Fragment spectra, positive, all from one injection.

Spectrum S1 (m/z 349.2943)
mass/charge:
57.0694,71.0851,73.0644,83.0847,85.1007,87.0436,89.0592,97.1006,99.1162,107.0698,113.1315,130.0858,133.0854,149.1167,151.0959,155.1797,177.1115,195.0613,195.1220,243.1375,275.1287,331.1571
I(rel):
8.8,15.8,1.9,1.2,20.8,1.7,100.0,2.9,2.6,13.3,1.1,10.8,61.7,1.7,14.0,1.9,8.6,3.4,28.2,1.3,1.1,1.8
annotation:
C4H9+,C5H11+,-,-,C6H13+,-,-,-,-,C4H11O3+,-,-,-,-,C6H15O4+,-,-,-,C8H19O5+,-,-,-
Annotation?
Ion C19H41O5+, likely [M+H]+ of C19H40O5; structure open. Class: Organooxygen compounds. Eluted at 14.0 min.
Possible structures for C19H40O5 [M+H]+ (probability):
  2-[2-[2-(2-undecoxyethoxy)ethoxy]ethoxy]ethanol, CCCCCCCCCCCOCCOCCOCCOCCO 30%
  2-[2-[2-[2-(3-methyldecoxy)ethoxy]ethoxy]ethoxy]ethanol, CCCCCCCC(C)CCOCCOCCOCCOCCO 6%
  2-[2-[2-[2-(2-methyldecoxy)ethoxy]ethoxy]ethoxy]ethanol, CCCCCCCCC(C)COCCOCCOCCOCCO 5%
  2-[2-[2-[2-(9-methyldecoxy)ethoxy]ethoxy]ethoxy]ethanol, CC(C)CCCCCCCCOCCOCCOCCOCCO 4%
  2-[2-[2-[2-(4-methyldecoxy)ethoxy]ethoxy]ethoxy]ethanol, CCCCCCC(C)CCCOCCOCCOCCOCCO 3%
  other 52%

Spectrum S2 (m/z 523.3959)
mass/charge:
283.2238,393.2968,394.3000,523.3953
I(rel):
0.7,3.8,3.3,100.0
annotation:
C15H32NaO3+,C22H42NaO4+,-,C29H56NaO6+ precursor
Best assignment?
Composition C29H56NaO6+; not identified further. Eluted at 12.0 min.

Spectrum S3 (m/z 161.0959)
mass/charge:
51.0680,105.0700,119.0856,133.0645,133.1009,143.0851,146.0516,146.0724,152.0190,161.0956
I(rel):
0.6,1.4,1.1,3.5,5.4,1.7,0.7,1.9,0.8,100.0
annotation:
-,C8H9+,C9H11+,C9H9O+,C10H13+,C11H11+,-,C10H10O+•,-,C11H13O+ precursor
Identity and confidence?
Composition C11H13O+; not identified further. Eluted at 15.7 min.

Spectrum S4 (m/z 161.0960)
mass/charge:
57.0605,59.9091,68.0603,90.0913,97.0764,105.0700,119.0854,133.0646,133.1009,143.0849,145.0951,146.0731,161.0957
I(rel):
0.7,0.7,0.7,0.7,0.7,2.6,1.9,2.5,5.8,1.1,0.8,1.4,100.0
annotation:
-,-,-,-,-,C8H9+,C9H11+,C9H9O+,C10H13+,C11H11+,-,-,C11H13O+ precursor
Which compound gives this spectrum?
Composition C11H13O+; not identified further. Eluted at 15.2 min.

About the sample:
Source given for the study: environmental samples
Acquired on: Q Exactive
Run details: material: deep seawater dissolved organic matter; setting: GOSHIP cruise, Pacific, deep water (>500 m)
Dataset: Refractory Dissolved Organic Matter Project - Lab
Tags: dissolved organic matter
